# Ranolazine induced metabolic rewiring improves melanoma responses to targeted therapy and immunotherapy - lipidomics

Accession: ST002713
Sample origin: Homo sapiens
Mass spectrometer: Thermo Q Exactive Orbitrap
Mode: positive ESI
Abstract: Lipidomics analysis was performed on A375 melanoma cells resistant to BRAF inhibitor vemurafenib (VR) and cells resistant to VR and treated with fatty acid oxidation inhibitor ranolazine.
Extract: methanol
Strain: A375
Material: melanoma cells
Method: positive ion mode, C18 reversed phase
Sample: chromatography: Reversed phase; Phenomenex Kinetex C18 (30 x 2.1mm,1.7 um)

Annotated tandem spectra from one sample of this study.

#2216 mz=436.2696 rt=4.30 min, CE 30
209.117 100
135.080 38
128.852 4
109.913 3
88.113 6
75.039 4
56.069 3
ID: C24H38NO6+; most likely C24H34O6 as [M+NH4]+. No structure assigned. (p = 0.96).
Peaks:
- 135.080 C9H11O+
- 209.117 C12H17O3+
Structure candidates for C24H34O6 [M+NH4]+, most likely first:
- CC(C)OCC(O)COc1ccc(C(C)(C)c2ccc(OCC(O)CO)cc2)cc1 (0.46)
- not listed (0.54)

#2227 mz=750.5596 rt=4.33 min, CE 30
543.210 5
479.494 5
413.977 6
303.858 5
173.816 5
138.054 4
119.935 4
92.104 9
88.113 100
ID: Unknown.

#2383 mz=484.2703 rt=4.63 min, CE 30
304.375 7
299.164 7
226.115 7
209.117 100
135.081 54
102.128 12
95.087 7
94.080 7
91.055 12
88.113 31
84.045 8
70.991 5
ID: Composition C28H38NO6+; not identified further. (p = 0.99).
Peaks:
- 91.055 C7H7+
- 95.087 C7H11+
- 135.081 C9H11O+
- 209.117 C12H17O3+

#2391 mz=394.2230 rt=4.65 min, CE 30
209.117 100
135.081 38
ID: C21H28O6, seen as [M+NH4]+; assigned to Bisphenol A bis(2,3-dihydroxypropyl) ether, CC(C)(c1ccc(OCC(O)CO)cc1)c1ccc(OCC(O)CO)cc1. Likely class: Benzene and substituted derivatives. (p = 0.92).
Peaks:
- 135.081 C9H11O+
- 209.117 C12H17O3+ (*C(C)(C)c1ccc(OCC(O)CO)cc1)
Structure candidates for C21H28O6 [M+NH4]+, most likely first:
- Bisphenol A bis(2,3-dihydroxypropyl) ether, CC(C)(c1ccc(OCC(O)CO)cc1)c1ccc(OCC(O)CO)cc1 (0.92)
- not listed (0.08)

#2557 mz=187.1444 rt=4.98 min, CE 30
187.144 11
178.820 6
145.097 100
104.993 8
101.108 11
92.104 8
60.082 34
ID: Composition C9H19N2O2+; not identified further. This ion alone may not settle the call. (p = 0.96).
Peaks:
- 60.082 C3H10N+
- 101.108 C5H13N2+
- 145.097 C6H13N2O2+
- 187.144 precursor

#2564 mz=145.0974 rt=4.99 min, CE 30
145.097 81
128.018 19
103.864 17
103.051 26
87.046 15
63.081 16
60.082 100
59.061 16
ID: Composition C6H13N2O2+; not identified further. (p = 0.93).
Peaks:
- 59.061 C2H7N2+
- 60.082 C3H10N+
- 103.051 C3H7N2O2+
- 145.097 precursor

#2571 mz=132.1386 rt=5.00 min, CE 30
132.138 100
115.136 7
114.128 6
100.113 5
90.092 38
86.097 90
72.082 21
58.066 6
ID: Composition C7H18NO+; not identified further. (p = 1.00).
Peaks:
- 58.066 C3H8N+
- 72.082 C4H10N+
- 86.097 C5H12N+
- 90.092 C4H12NO+
- 100.113 C6H14N+
- 114.128 C7H16N+
- 132.138 precursor
